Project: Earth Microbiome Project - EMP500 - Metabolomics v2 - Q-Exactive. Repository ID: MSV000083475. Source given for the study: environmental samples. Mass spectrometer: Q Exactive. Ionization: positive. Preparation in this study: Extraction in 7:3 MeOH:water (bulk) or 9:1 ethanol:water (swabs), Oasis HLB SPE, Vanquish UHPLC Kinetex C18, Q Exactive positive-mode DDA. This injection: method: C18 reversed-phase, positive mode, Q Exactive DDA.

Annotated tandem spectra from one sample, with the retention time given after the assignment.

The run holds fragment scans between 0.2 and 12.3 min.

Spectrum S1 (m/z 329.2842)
87.9340:3 95.0855:9[C7H11+] 109.1011:11[C8H13+] 121.1009:4[C9H13+] 123.0803:10[C8H11O+] 125.0960:5[C8H13O+] 137.0961:55[C9H13O+] 149.1326:10[C11H17+] 205.1947:11[C15H25+] 256.0988:4 260.8034:4 281.0572:3 301.9722:4 329.2841:100[C23H37O+ (precursor)]
Spectrum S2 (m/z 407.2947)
95.0855:11[C7H11+] 119.0856:12[C9H11+] 131.0854:16[C10H11+] 133.1010:11[C10H13+] 145.1013:29[C11H13+] 159.1172:28[C12H15+] 171.1171:89[C13H15+] 173.1328:41[C13H17+] 185.1327:76[C14H17+] 189.1637:100[C14H21+] 203.1793:21[C15H23+] 207.1741:12[C14H23O+] 235.1687:27[C15H23O2+] 407.2935:39[C28H39O2+ (precursor)]
Spectrum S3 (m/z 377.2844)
81.0700:7[C6H9+] 95.0855:7[C7H11+] 121.1008:5[C9H13+] 131.0855:11[C10H11+] 145.1015:19[C11H13+] 147.0800:6[C10H11O+] 155.0354:5 209.1342:5 227.1429:21[C16H19O+] 235.1485:8[C18H19+] 239.1425:7[C17H19O+] 359.2758:8 368.6802:5 377.2845:100[C27H37O+ (precursor)]
Spectrum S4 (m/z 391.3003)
76.8800:4 81.0697:4[C6H9+] 95.0856:8[C7H11+] 109.1015:4[C8H13+] 131.0855:8[C10H11+] 137.1327:8[C10H17+] 145.1011:18[C11H13+] 183.1166:5[C14H15+] 190.0395:4 227.1431:51[C16H19O+] 235.1478:5[C18H19+] 373.2932:5 391.3000:100[C28H39O+ (precursor)]
Spectrum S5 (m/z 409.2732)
69.0770:4 95.0857:6[C7H11+] 145.1014:7[C11H13+] 157.1013:7[C12H13+] 159.1172:6[C12H15+] 169.1011:5[C13H13+] 187.1095:5 363.2682:15[C26H35O+ loss of CH2O2] 380.2376:6 391.2624:27[C27H35O2+ loss of H2O] 409.2729:100[C27H37O3+ (precursor)]
Spectrum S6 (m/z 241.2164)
55.0550:9[C4H7+] 57.0704:77[C4H9+] 67.0545:10[C5H7+] 71.0859:49[C5H11+] 81.0701:15[C6H9+] 83.0858:19[C6H11+] 85.1014:24[C6H13+] 95.0855:53[C7H11+] 97.1021:7[C7H13+] 109.1013:21[C8H13+] 121.1010:6[C9H13+] 123.1167:10[C9H15+] 183.1750:9[C12H23O+ loss of C3H6O] 241.2166:100[C15H29O2+ (precursor)]
Spectrum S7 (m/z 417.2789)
55.0548:9[C4H7+] 57.0703:6[C4H9+] 69.0702:7[C5H9+] 71.0493:7[C4H7O+] 95.0856:13[C7H11+] 109.1014:7[C8H13+] 119.0850:6[C9H11+] 159.1167:7[C12H15+] 321.1844:21[C22H25O2+ loss of C7H12] 345.2216:13[C25H29O+ loss of C4H8O] 375.2319:17[C26H31O2+ loss of C3H6] 399.2683:9[C29H35O+ loss of H2O] 399.3218:13 417.2785:100[C29H37O2+ (precursor)]
Spectrum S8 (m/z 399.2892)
78.8862:3 95.0855:5[C7H11+] 147.1167:12[C11H15+] 177.1638:5[C13H21+] 305.0170:3 353.2828:8[C25H37O+ loss of CH2O2] 363.2688:3[C26H35O+ loss of 2 H2O] 381.2787:12[C26H37O2+ loss of H2O] 399.2879:100[C26H39O3+ (precursor)]
Spectrum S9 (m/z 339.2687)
69.0702:11[C5H9+] 81.0704:12[C6H9+] 109.1013:16[C8H13+] 137.1330:14[C10H17+] 159.1170:65[C12H15+] 171.1169:12[C13H15+] 173.1327:54[C13H17+] 185.1323:11[C14H17+] 187.1488:14[C14H19+] 197.1320:15[C15H17+] 211.1476:22[C16H19+] 239.1794:17[C18H23+] 321.2585:28[C24H33+ loss of H2O] 339.2679:100[C24H35O+ (precursor)]
Spectrum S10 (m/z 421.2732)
95.0858:4[C7H11+] 119.0858:5[C9H11+] 131.0859:4[C10H11+] 145.1013:25[C11H13+] 161.1325:5[C12H17+] 163.1485:10[C12H19+] 171.0809:7[C12H11O+] 175.1483:5[C13H19+] 199.1118:11[C14H15O+] 203.1429:4[C14H19O+] 217.1590:7[C15H21O+] 375.2683:24[C27H35O+ loss of CH2O2] 403.2651:9 421.2740:100[C28H37O3+ (precursor)]
Spectrum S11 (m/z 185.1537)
55.0093:2 55.0548:3[C4H7+] 57.0704:22[C4H9+] 67.0545:2[C5H7+] 71.0859:16[C5H11+] 73.0286:2[C3H5O2+] 81.0702:10[C6H9+] 84.9595:2 123.1170:3[C9H15+ loss of C2H6O2] 129.0705:3 143.0851:3 157.1013:8 170.1085:4 185.1536:100[C11H21O2+ (precursor)]

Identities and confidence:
S1 (329.2842): Composition C23H37O+; not identified further. Confidence 0.99. RT = 8.46 min
S2 (407.2947): Composition C28H39O2+; not identified further. RT = 8.35 min
S3 (377.2844): Best ion formula, uncertain: C27H37O+. Likely class: Steroids and steroid derivatives. Confidence 0.79. RT = 8.59 min
S4 (391.3003): Best ion formula, uncertain: C28H39O+. RT = 8.63 min
S5 (409.2732): Composition C27H37O3+; not identified further. RT = 7.25 min
S6 (241.2164): Composition C15H29O2+; not identified further. Likely class: Fatty Acyls. Confidence 1.00. RT = 8.92 min
S7 (417.2789): Best ion formula, uncertain: C29H37O2+. RT = 8.22 min
S8 (399.2892): Composition C26H39O3+; not identified further. Confidence 0.99. RT = 7.33 min
S9 (339.2687): Composition C24H35O+; not identified further. Confidence 0.97. RT = 8.24 min
S10 (421.2732): Composition C28H37O3+; not identified further. Confidence 0.98. RT = 7.35 min
S11 (185.1537): Composition C11H21O2+; not identified further. Confidence 1.00. RT = 7.46 min
